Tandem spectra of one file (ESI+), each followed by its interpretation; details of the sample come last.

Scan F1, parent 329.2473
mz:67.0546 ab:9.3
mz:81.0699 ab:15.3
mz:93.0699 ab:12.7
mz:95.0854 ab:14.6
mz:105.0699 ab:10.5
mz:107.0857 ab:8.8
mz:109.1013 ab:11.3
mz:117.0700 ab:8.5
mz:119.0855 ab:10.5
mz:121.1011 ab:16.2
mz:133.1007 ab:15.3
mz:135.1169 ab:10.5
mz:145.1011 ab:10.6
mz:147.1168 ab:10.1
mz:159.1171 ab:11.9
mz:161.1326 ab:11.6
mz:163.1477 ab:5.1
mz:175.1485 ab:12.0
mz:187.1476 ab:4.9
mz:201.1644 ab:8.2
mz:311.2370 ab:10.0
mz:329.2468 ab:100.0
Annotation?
The ion is C22H33O2+. (p = 1.00). tR 463 s.
Fragment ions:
- m/z 67.0546 C5H7+
- m/z 81.0699 C6H9+
- m/z 93.0699 C7H9+
- m/z 95.0854 C7H11+
- m/z 105.0699 C8H9+
- m/z 107.0857 C8H11+
- m/z 109.1013 C8H13+
- m/z 117.0700 C9H9+
- m/z 119.0855 C9H11+
- m/z 121.1011 C9H13+
- m/z 133.1007 C10H13+
- m/z 135.1169 C10H15+
- m/z 145.1011 C11H13+
- m/z 147.1168 C11H15+
- m/z 159.1171 C12H15+
- m/z 161.1326 C12H17+
- m/z 163.1477 C12H19+
- m/z 175.1485 C13H19+
- m/z 187.1476 C14H19+
- m/z 201.1644 C15H21+
- m/z 311.2370 C22H31O+ (H2O lost)
- m/z 329.2468 precursor

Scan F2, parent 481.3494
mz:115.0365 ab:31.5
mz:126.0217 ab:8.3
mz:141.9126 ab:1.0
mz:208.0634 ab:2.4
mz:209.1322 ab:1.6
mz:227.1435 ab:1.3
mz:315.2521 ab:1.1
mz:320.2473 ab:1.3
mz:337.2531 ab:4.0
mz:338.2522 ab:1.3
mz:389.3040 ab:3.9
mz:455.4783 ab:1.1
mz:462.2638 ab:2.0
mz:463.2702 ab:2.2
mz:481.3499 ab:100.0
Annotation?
Unknown. tR 434 s.

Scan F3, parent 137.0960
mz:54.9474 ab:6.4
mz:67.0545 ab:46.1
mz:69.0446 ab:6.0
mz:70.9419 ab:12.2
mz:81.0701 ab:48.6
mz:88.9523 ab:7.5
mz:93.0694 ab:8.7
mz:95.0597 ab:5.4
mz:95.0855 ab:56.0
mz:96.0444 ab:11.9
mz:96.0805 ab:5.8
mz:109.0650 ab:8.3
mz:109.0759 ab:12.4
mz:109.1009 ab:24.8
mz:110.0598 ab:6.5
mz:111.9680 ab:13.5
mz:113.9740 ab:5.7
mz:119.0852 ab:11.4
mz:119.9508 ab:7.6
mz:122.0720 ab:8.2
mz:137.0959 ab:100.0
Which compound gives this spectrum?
The ion is C9H13O+. (p = 1.00). tR 430 s.
Ranked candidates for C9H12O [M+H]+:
- 4-Ethyl-2-methylphenol, CCc1ccc(O)c(C)c1: 0.05
- 2-Ethyl-6-methylphenol, CCc1cccc(C)c1O: 0.04
- Cc1ccc(C(C)O)cc1: 0.04
- 2-Ethyl-4-methylphenol, CCc1cc(C)ccc1O: 0.03
- something else: 0.84
Fragment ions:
- m/z 67.0545 C5H7+ (C4H6O lost)
- m/z 81.0701 C6H9+ (C3H4O lost)
- m/z 93.0694 C7H9+ (C2H4O lost)
- m/z 95.0855 C7H11+ (C2H2O lost)
- m/z 109.0650 C7H9O+ (C2H4 lost)
- m/z 109.1009 C8H13+ (CO lost)
- m/z 119.0852 C9H11+ (H2O lost)
- m/z 122.0720 C8H10O+•
- m/z 137.0959 precursor

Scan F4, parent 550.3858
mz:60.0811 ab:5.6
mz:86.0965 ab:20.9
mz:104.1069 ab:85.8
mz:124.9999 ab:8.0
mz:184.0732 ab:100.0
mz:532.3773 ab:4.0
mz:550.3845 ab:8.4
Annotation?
lysophosphatidylcholine; LPC 20:1; C28H56NO7P; [M+H]+. The chain is known only by its carbons and double bonds. tR 423 s.
Fragment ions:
- m/z 60.0811 C3H10N+
- m/z 86.0965 C5H12N+
- m/z 104.1069 C5H14NO+
- m/z 124.9999 C2H6O4P+
- m/z 184.0732 C5H15NO4P+
- m/z 550.3845 precursor

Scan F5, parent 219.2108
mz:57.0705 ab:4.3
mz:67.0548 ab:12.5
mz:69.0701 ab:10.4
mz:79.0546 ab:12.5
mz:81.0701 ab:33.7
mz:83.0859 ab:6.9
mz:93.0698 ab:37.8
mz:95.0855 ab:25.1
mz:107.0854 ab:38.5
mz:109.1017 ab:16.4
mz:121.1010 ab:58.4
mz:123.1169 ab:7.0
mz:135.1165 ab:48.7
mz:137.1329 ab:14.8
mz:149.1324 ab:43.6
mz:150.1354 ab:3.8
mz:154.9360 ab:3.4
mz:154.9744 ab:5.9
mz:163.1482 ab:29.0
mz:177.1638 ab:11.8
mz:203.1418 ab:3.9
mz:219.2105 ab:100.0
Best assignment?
The ion is C16H27+. (p = 1.00). tR 463 s.
Fragment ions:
- m/z 57.0705 C4H9+
- m/z 67.0548 C5H7+
- m/z 69.0701 C5H9+
- m/z 79.0546 C6H7+
- m/z 81.0701 C6H9+
- m/z 83.0859 C6H11+
- m/z 93.0698 C7H9+
- m/z 95.0855 C7H11+
- m/z 107.0854 C8H11+
- m/z 109.1017 C8H13+
- m/z 121.1010 C9H13+ (C7H14 lost)
- m/z 123.1169 C9H15+ (C7H12 lost)
- m/z 135.1165 C10H15+ (C6H12 lost)
- m/z 137.1329 C10H17+ (C6H10 lost)
- m/z 149.1324 C11H17+ (C5H10 lost)
- m/z 163.1482 C12H19+ (C4H8 lost)
- m/z 177.1638 C13H21+ (C3H6 lost)
- m/z 219.2105 precursor

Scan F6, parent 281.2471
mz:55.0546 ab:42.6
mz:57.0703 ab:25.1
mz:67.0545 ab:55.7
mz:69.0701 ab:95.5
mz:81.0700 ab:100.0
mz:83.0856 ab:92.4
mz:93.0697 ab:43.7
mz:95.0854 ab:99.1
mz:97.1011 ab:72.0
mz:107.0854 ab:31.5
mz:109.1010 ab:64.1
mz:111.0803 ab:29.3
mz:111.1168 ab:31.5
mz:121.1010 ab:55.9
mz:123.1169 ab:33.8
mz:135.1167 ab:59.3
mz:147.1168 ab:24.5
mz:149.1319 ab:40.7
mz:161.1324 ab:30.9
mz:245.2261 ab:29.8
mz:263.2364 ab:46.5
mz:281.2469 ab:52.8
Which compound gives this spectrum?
The ion is C18H33O2+. (p = 1.00). tR 447 s.
Fragment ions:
- m/z 55.0546 C4H7+
- m/z 57.0703 C4H9+
- m/z 67.0545 C5H7+
- m/z 69.0701 C5H9+
- m/z 81.0700 C6H9+
- m/z 83.0856 C6H11+
- m/z 93.0697 C7H9+
- m/z 95.0854 C7H11+
- m/z 97.1011 C7H13+
- m/z 107.0854 C8H11+
- m/z 109.1010 C8H13+
- m/z 111.0803 C7H11O+
- m/z 111.1168 C8H15+
- m/z 121.1010 C9H13+
- m/z 123.1169 C9H15+
- m/z 135.1167 C10H15+
- m/z 147.1168 C11H15+
- m/z 149.1319 C11H17+
- m/z 245.2261 C18H29+ (2 H2O lost)
- m/z 263.2364 C18H31O+ (H2O lost)
- m/z 281.2469 precursor

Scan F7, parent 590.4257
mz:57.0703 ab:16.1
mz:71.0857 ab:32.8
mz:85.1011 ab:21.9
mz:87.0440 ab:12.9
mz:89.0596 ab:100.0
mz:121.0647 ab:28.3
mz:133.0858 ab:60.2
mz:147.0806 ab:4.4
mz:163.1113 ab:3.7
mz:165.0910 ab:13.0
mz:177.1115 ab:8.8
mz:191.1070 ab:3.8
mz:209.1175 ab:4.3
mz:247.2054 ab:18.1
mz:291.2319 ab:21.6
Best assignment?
C31H60NO9+; most likely C31H56O9 as [M+NH4]+. No structure assigned. (p = 0.98). tR 412 s.
Ranked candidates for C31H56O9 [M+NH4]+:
- CCCCCCCCCc1ccc(OCCOCCOCCOCCOCCOCCOCCOCCO)cc1: 0.42
- CCCCCCC(C)(C)c1ccc(OCCOCCOCCOCCOCCOCCOCCOCCO)cc1: 0.07
- CCC(C)CCC(CC)c1ccc(OCCOCCOCCOCCOCCOCCOCCOCCO)cc1: 0.03
- something else: 0.48
Fragment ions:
- m/z 57.0703 C4H9+
- m/z 71.0857 C5H11+
- m/z 85.1011 C6H13+
- m/z 87.0440 C4H7O2+
- m/z 121.0647 C8H9O+
- m/z 147.0806 C10H11O+
- m/z 165.0910 C10H13O2+
- m/z 209.1175 C12H17O3+
- m/z 247.2054 C17H27O+
- m/z 291.2319 C19H31O2+

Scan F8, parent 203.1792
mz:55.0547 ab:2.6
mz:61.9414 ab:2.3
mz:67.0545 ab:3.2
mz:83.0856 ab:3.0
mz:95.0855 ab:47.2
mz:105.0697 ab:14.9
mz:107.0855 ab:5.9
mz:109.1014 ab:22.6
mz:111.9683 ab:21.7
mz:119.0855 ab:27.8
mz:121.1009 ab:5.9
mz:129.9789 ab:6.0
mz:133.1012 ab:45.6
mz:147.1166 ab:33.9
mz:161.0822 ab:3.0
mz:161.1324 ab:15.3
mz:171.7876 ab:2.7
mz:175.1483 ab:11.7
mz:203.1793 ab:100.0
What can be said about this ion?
The ion is C15H23+. (p = 1.00). tR 426 s.
Fragment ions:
- m/z 55.0547 C4H7+
- m/z 67.0545 C5H7+
- m/z 83.0856 C6H11+
- m/z 95.0855 C7H11+
- m/z 105.0697 C8H9+ (C7H14 lost)
- m/z 107.0855 C8H11+ (C7H12 lost)
- m/z 109.1014 C8H13+ (C7H10 lost)
- m/z 119.0855 C9H11+ (C6H12 lost)
- m/z 121.1009 C9H13+ (C6H10 lost)
- m/z 133.1012 C10H13+ (C5H10 lost)
- m/z 147.1166 C11H15+ (C4H8 lost)
- m/z 161.1324 C12H17+ (C3H6 lost)
- m/z 175.1483 C13H19+ (C2H4 lost)
- m/z 203.1793 precursor

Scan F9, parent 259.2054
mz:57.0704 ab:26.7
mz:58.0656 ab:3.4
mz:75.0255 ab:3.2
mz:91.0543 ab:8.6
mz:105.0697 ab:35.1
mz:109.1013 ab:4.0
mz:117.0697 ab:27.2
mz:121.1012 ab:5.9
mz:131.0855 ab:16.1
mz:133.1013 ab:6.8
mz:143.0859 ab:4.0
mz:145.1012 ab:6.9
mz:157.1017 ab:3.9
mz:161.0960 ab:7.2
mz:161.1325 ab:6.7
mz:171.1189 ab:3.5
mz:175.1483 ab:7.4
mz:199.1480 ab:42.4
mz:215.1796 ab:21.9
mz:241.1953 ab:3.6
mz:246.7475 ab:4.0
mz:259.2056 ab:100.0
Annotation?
The ion is C18H27O+. (p = 1.00). tR 470 s.
Fragment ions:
- m/z 57.0704 C4H9+
- m/z 91.0543 C7H7+
- m/z 105.0697 C8H9+
- m/z 109.1013 C8H13+
- m/z 117.0697 C9H9+
- m/z 121.1012 C9H13+
- m/z 131.0855 C10H11+
- m/z 133.1013 C10H13+
- m/z 143.0859 C11H11+
- m/z 145.1012 C11H13+
- m/z 157.1017 C12H13+
- m/z 161.0960 C11H13O+ (C7H14 lost)
- m/z 161.1325 C12H17+ (C6H10O lost)
- m/z 175.1483 C13H19+ (C5H8O lost)
- m/z 199.1480 C15H19+ (C3H8O lost)
- m/z 215.1796 C16H23+ (C2H4O lost)
- m/z 241.1953 C18H25+ (H2O lost)
- m/z 259.2056 precursor

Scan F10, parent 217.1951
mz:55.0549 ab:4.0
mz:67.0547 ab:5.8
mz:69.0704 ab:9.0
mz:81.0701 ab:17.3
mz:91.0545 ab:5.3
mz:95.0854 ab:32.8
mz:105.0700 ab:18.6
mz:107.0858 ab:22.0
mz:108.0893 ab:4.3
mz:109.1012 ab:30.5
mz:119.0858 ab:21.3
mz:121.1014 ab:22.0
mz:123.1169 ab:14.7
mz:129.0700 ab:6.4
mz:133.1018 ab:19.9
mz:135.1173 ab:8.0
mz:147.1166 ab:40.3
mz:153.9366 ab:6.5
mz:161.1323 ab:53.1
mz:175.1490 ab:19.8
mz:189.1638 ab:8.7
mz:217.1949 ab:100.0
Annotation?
The ion is C16H25+. (p = 1.00). tR 427 s.
Fragment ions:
- m/z 55.0549 C4H7+
- m/z 67.0547 C5H7+
- m/z 69.0704 C5H9+
- m/z 81.0701 C6H9+
- m/z 91.0545 C7H7+
- m/z 95.0854 C7H11+
- m/z 105.0700 C8H9+
- m/z 107.0858 C8H11+
- m/z 109.1012 C8H13+
- m/z 119.0858 C9H11+ (C7H14 lost)
- m/z 121.1014 C9H13+ (C7H12 lost)
- m/z 123.1169 C9H15+ (C7H10 lost)
- m/z 133.1018 C10H13+ (C6H12 lost)
- m/z 135.1173 C10H15+ (C6H10 lost)
- m/z 147.1166 C11H15+ (C5H10 lost)
- m/z 161.1323 C12H17+ (C4H8 lost)
- m/z 189.1638 C14H21+ (C2H4 lost)
- m/z 217.1949 precursor

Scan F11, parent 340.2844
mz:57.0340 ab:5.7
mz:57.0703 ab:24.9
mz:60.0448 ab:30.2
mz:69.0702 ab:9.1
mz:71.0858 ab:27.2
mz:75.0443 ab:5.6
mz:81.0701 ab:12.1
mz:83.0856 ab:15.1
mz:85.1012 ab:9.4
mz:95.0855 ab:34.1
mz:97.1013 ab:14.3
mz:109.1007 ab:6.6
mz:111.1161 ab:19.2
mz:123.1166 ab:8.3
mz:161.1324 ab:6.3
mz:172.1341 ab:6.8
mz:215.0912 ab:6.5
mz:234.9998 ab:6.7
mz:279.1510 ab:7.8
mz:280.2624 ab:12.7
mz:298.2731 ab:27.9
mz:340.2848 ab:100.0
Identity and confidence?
The ion is C20H38NO3+. (p = 1.00). tR 436 s.
Fragment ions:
- m/z 57.0340 C3H5O+
- m/z 57.0703 C4H9+
- m/z 60.0448 C2H6NO+
- m/z 69.0702 C5H9+
- m/z 71.0858 C5H11+
- m/z 75.0443 C3H7O2+
- m/z 81.0701 C6H9+
- m/z 83.0856 C6H11+
- m/z 85.1012 C6H13+
- m/z 95.0855 C7H11+
- m/z 97.1013 C7H13+
- m/z 109.1007 C8H13+
- m/z 111.1161 C8H15+
- m/z 123.1166 C9H15+
- m/z 161.1324 C12H17+
- m/z 280.2624 C18H34NO+ (C2H4O2 lost)
- m/z 298.2731 C18H36NO2+ (C2H2O lost)
- m/z 340.2848 precursor

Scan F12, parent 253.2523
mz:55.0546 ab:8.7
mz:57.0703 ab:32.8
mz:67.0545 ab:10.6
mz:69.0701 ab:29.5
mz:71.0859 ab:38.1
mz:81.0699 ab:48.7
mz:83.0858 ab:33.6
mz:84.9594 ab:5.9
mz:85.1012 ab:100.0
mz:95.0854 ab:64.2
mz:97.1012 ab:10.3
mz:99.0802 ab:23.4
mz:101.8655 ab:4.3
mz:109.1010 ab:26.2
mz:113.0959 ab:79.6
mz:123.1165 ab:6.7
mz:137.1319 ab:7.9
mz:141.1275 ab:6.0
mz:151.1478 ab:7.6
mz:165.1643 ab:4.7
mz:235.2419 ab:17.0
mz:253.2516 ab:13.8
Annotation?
The ion is C17H33O+. (p = 1.00). tR 426 s.
Fragment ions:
- m/z 55.0546 C4H7+
- m/z 57.0703 C4H9+
- m/z 67.0545 C5H7+
- m/z 69.0701 C5H9+
- m/z 71.0859 C5H11+
- m/z 81.0699 C6H9+
- m/z 83.0858 C6H11+
- m/z 85.1012 C6H13+
- m/z 95.0854 C7H11+
- m/z 97.1012 C7H13+
- m/z 99.0802 C6H11O+
- m/z 109.1010 C8H13+
- m/z 113.0959 C7H13O+
- m/z 123.1165 C9H15+
- m/z 137.1319 C10H17+
- m/z 141.1275 C9H17O+
- m/z 151.1478 C11H19+
- m/z 165.1643 C12H21+ (C5H12O lost)
- m/z 235.2419 C17H31+ (H2O lost)
- m/z 253.2516 precursor

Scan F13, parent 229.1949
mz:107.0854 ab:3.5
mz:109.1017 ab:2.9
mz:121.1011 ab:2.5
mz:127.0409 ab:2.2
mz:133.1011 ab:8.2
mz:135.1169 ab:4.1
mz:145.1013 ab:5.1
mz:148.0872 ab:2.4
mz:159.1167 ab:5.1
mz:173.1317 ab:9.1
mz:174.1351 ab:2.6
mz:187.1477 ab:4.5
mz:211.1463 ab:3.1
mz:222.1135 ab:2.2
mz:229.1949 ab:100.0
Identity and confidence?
The ion is C17H25+. This ion alone may not settle the call. (p = 0.92). tR 427 s.
Fragment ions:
- m/z 107.0854 C8H11+
- m/z 109.1017 C8H13+
- m/z 121.1011 C9H13+
- m/z 133.1011 C10H13+ (C7H12 lost)
- m/z 135.1169 C10H15+ (C7H10 lost)
- m/z 145.1013 C11H13+ (C6H12 lost)
- m/z 159.1167 C12H15+ (C5H10 lost)
- m/z 173.1317 C13H17+ (C4H8 lost)
- m/z 187.1477 C14H19+ (C3H6 lost)
- m/z 229.1949 precursor

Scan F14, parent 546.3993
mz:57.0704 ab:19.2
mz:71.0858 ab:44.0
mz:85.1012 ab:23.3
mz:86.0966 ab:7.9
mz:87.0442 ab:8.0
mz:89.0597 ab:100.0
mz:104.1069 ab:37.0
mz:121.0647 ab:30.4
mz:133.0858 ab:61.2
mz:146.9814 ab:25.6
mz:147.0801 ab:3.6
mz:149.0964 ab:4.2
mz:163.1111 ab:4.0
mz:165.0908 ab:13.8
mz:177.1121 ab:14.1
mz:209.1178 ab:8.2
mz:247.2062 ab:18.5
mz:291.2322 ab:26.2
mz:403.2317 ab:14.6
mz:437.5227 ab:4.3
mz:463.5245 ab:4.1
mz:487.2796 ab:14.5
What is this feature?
The ion is C29H56NO8+. (p = 1.00). tR 413 s.
Fragment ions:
- m/z 57.0704 C4H9+
- m/z 71.0858 C5H11+
- m/z 85.1012 C6H13+
- m/z 87.0442 C4H7O2+
- m/z 121.0647 C8H9O+
- m/z 149.0964 C10H13O+
- m/z 163.1111 C11H15O+
- m/z 165.0908 C10H13O2+
- m/z 209.1178 C12H17O3+
- m/z 247.2062 C17H27O+
- m/z 291.2322 C19H31O2+
- m/z 403.2317 C20H35O8+

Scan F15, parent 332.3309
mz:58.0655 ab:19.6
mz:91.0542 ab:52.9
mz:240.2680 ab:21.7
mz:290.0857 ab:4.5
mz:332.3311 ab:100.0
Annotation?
Benzyl-dimethyl-tetradecylammonium, CCCCCCCCCCCCCC[N+](C)(C)Cc1ccccc1 or a close isomer (C23H42N, [M]+). Class: Benzene and substituted derivatives. (p = 0.96). tR 420 s.
Ranked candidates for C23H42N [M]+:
- Benzyl-dimethyl-tetradecylammonium, CCCCCCCCCCCCCC[N+](C)(C)Cc1ccccc1: 0.96
- something else: 0.04
Fragment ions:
- m/z 58.0655 C3H8N+
- m/z 91.0542 C7H7+
- m/z 240.2680 C16H34N+ (C7H8 lost)
- m/z 332.3311 precursor

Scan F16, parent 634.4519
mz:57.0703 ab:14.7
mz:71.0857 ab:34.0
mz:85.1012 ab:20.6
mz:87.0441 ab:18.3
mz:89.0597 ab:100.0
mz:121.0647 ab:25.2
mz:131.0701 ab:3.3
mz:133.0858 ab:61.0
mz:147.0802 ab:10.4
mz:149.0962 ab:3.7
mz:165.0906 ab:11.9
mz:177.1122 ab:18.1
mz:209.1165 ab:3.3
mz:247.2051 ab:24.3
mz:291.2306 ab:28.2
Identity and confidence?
[M+NH4]+, C33H60O10, CCCCCCCCCc1ccc(OCCOCCOCCOCCOCCOCCOCCOCCOCCO)cc1, Nonoxynol-9 [level 2]. tR 412 s.
Fragment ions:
- m/z 57.0703 C4H9+
- m/z 71.0857 C5H11+
- m/z 85.1012 C6H13+
- m/z 87.0441 C4H7O2+
- m/z 89.0597 C4H9O2+
- m/z 121.0647 C8H9O+
- m/z 131.0701 C6H11O3+
- m/z 133.0858 C6H13O3+
- m/z 147.0802 C10H11O+
- m/z 149.0962 C10H13O+
- m/z 165.0906 C10H13O2+
- m/z 177.1122 C8H17O4+
- m/z 209.1165 C12H17O3+
- m/z 247.2051 C17H27O+
- m/z 291.2306 C19H31O2+

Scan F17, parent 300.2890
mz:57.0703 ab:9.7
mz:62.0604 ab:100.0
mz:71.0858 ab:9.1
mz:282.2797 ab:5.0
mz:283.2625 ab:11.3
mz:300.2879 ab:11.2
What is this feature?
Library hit: Palmitoylethanolamide; C18H37NO2; [M+H]+; CCCCCCCCCCCCCCCC(=O)NCCO. In shorthand, NAE 16:0. Branching and double-bond position are not determined by this spectrum. tR 438 s.
Fragment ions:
- m/z 57.0703 C4H9+
- m/z 62.0604 C2H8NO+
- m/z 71.0858 C5H11+
- m/z 282.2797 C18H36NO+ (H2O lost)
- m/z 283.2625 C18H35O2+ (NH3 lost)
- m/z 300.2879 precursor

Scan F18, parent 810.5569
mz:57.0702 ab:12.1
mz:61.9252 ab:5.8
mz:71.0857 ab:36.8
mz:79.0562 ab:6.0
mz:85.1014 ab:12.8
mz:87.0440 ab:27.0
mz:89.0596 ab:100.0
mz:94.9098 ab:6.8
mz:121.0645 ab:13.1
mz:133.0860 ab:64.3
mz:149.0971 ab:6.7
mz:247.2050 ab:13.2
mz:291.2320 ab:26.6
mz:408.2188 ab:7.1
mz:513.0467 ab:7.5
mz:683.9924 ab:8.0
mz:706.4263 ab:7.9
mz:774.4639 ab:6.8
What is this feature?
C41H80NO14+; most likely C41H76O14 as [M+NH4]+. No structure assigned. Class: Phenol ethers. (p = 0.91). tR 409 s.
Ranked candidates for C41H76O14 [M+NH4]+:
- CCCCCCCCCc1ccc(OCCOCCOCCOCCOCCOCCOCCOCCOCCOCCOCCOCCOCCO)cc1: 0.46
- CCCCCCC(C)(C)c1ccc(OCCOCCOCCOCCOCCOCCOCCOCCOCCOCCOCCOCCOCCO)cc1: 0.07
- CCC(C)CCC(CC)c1ccc(OCCOCCOCCOCCOCCOCCOCCOCCOCCOCCOCCOCCOCCO)cc1: 0.05
- CCCCCC(C)(CC)c1ccc(OCCOCCOCCOCCOCCOCCOCCOCCOCCOCCOCCOCCOCCO)cc1: 0.04
- something else: 0.38
Fragment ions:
- m/z 57.0702 C4H9+
- m/z 71.0857 C5H11+
- m/z 85.1014 C6H13+
- m/z 87.0440 C4H7O2+
- m/z 89.0596 C4H9O2+
- m/z 121.0645 C8H9O+
- m/z 133.0860 C6H13O3+
- m/z 247.2050 C17H27O+
- m/z 291.2320 C19H31O2+

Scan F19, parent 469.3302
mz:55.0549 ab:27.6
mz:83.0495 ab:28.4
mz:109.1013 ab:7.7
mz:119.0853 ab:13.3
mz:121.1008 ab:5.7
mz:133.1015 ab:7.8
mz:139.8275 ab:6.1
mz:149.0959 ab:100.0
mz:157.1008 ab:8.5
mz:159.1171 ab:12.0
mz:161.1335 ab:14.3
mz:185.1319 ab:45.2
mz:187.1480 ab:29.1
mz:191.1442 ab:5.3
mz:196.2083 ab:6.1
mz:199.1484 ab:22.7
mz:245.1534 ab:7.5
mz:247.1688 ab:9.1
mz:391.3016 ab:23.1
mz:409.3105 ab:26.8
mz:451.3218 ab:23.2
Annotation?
The ion is C30H45O4+. (p = 0.99). tR 448 s.
Fragment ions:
- m/z 55.0549 C4H7+
- m/z 83.0495 C5H7O+
- m/z 109.1013 C8H13+
- m/z 119.0853 C9H11+
- m/z 121.1008 C9H13+
- m/z 133.1015 C10H13+
- m/z 149.0959 C10H13O+
- m/z 157.1008 C12H13+
- m/z 159.1171 C12H15+
- m/z 185.1319 C14H17+
- m/z 187.1480 C14H19+
- m/z 199.1484 C15H19+
- m/z 245.1534 C16H21O2+
- m/z 247.1688 C16H23O2+
- m/z 409.3105 C28H41O2+ (C2H4O2 lost)
- m/z 451.3218 C30H43O3+ (H2O lost)

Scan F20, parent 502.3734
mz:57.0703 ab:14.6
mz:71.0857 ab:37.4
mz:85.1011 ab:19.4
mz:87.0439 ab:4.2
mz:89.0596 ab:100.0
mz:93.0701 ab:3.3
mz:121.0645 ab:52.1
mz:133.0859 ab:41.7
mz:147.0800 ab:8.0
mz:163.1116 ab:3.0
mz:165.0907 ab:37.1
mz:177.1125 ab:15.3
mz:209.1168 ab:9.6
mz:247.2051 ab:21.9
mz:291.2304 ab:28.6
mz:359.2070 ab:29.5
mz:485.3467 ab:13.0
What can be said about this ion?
The ion is C27H52NO7+. (p = 1.00). tR 416 s.
Fragment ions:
- m/z 57.0703 C4H9+
- m/z 71.0857 C5H11+
- m/z 85.1011 C6H13+
- m/z 87.0439 C4H7O2+
- m/z 121.0645 C8H9O+
- m/z 147.0800 C10H11O+
- m/z 165.0907 C10H13O2+
- m/z 209.1168 C12H17O3+
- m/z 247.2051 C17H27O+
- m/z 359.2070 C18H31O7+
- m/z 485.3467 C27H49O7+ (NH3 lost)

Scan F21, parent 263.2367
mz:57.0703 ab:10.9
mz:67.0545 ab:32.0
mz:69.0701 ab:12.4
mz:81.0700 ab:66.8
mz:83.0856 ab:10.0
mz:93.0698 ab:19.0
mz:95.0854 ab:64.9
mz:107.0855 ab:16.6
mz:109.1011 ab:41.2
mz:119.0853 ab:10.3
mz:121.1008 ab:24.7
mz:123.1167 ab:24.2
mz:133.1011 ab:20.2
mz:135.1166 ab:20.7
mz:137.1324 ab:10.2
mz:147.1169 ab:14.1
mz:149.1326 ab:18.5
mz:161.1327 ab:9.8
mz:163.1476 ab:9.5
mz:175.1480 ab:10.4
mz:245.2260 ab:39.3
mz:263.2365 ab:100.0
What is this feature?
The ion is C18H31O+. (p = 1.00). tR 447 s.
Fragment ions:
- m/z 57.0703 C4H9+
- m/z 67.0545 C5H7+
- m/z 69.0701 C5H9+
- m/z 81.0700 C6H9+
- m/z 83.0856 C6H11+
- m/z 93.0698 C7H9+
- m/z 95.0854 C7H11+
- m/z 107.0855 C8H11+
- m/z 109.1011 C8H13+
- m/z 119.0853 C9H11+
- m/z 121.1008 C9H13+
- m/z 123.1167 C9H15+
- m/z 133.1011 C10H13+
- m/z 135.1166 C10H15+
- m/z 137.1324 C10H17+
- m/z 147.1169 C11H15+
- m/z 149.1326 C11H17+
- m/z 161.1327 C12H17+
- m/z 163.1476 C12H19+
- m/z 175.1480 C13H19+ (C5H12O lost)
- m/z 245.2260 C18H29+ (H2O lost)
- m/z 263.2365 precursor

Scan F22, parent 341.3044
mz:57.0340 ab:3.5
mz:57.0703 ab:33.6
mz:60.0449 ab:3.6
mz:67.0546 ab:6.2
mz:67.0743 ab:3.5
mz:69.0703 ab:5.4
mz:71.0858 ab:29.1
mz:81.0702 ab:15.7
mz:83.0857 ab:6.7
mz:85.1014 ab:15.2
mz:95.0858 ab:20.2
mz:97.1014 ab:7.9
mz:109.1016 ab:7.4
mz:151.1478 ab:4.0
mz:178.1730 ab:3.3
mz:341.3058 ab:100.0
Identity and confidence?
The ion is C21H41O3+. (p = 1.00). tR 433 s.
Fragment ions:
- m/z 57.0340 C3H5O+
- m/z 57.0703 C4H9+
- m/z 67.0546 C5H7+
- m/z 69.0703 C5H9+
- m/z 71.0858 C5H11+
- m/z 81.0702 C6H9+
- m/z 83.0857 C6H11+
- m/z 85.1014 C6H13+
- m/z 95.0858 C7H11+
- m/z 97.1014 C7H13+
- m/z 109.1016 C8H13+
- m/z 151.1478 C11H19+
- m/z 341.3058 precursor

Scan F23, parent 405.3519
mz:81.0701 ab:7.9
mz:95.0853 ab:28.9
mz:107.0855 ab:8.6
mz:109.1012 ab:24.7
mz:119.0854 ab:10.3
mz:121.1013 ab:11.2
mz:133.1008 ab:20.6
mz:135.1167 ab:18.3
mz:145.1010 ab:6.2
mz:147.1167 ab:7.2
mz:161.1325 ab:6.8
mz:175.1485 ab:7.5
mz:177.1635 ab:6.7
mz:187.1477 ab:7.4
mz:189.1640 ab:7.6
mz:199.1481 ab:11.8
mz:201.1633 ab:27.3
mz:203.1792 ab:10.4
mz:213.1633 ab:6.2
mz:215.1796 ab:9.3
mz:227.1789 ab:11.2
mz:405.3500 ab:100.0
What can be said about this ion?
The ion is C30H45+. (p = 0.98). tR 426 s.
Fragment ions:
- m/z 81.0701 C6H9+
- m/z 95.0853 C7H11+
- m/z 107.0855 C8H11+
- m/z 109.1012 C8H13+
- m/z 119.0854 C9H11+
- m/z 121.1013 C9H13+
- m/z 133.1008 C10H13+
- m/z 135.1167 C10H15+
- m/z 145.1010 C11H13+
- m/z 147.1167 C11H15+
- m/z 161.1325 C12H17+
- m/z 175.1485 C13H19+
- m/z 177.1635 C13H21+
- m/z 187.1477 C14H19+
- m/z 189.1640 C14H21+
- m/z 199.1481 C15H19+
- m/z 201.1633 C15H21+
- m/z 203.1792 C15H23+
- m/z 213.1633 C16H21+
- m/z 215.1796 C16H23+
- m/z 227.1789 C17H23+
- m/z 405.3500 precursor

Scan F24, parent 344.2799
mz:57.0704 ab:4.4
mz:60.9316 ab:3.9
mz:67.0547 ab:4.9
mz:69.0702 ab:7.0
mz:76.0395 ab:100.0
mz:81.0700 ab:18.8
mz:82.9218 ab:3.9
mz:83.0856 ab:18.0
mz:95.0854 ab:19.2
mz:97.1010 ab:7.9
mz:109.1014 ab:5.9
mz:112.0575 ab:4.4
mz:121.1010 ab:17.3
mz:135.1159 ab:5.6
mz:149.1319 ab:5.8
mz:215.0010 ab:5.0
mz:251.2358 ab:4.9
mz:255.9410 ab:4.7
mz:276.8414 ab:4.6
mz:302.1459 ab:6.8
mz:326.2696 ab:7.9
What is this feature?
The ion is C19H38NO4+. (p = 1.00). tR 407 s.
Fragment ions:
- m/z 57.0704 C4H9+
- m/z 67.0547 C5H7+
- m/z 69.0702 C5H9+
- m/z 76.0395 C2H6NO2+
- m/z 81.0700 C6H9+
- m/z 83.0856 C6H11+
- m/z 95.0854 C7H11+
- m/z 97.1010 C7H13+
- m/z 109.1014 C8H13+
- m/z 121.1010 C9H13+
- m/z 135.1159 C10H15+
- m/z 149.1319 C11H17+
- m/z 251.2358 C17H31O+ (C2H7NO3 lost)
- m/z 326.2696 C19H36NO3+ (H2O lost)

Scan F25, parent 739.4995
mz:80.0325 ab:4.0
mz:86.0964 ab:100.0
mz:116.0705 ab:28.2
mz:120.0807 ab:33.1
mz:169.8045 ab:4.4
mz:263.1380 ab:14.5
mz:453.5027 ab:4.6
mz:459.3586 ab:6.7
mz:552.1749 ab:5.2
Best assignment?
C42H67N4O7+; most likely C42H66N4O7 as [M+H]+. No structure assigned. (p = 0.92). tR 458 s.
Ranked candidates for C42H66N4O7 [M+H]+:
- CCCCCC=CCC=CCCCCCCCC(=O)NC(C(=O)NC(C(=O)NC(Cc1ccccc1)C(=O)N1CCCC1C(=O)O)C(C)CC)C(C)O (in silico): 0.18
- something else: 0.82
Fragment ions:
- m/z 86.0964 C5H12N+
- m/z 116.0705 C5H10NO2+
- m/z 120.0807 C8H10N+
- m/z 263.1380 C14H19N2O3+
- m/z 459.3586 C28H47N2O3+

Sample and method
Source: Mus musculus
MS platform: Q Exactive
Treatment: MV
Method: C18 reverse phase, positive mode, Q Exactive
Strain: C57BL/6N
Latitude and longitude as deposited: 42.06 N, 87.67 W
Time: necropsy
Sleep: sleep deprivation
Material: stool
Extract: methanol-water (1:1)
Data set: ONR Primary - Stool
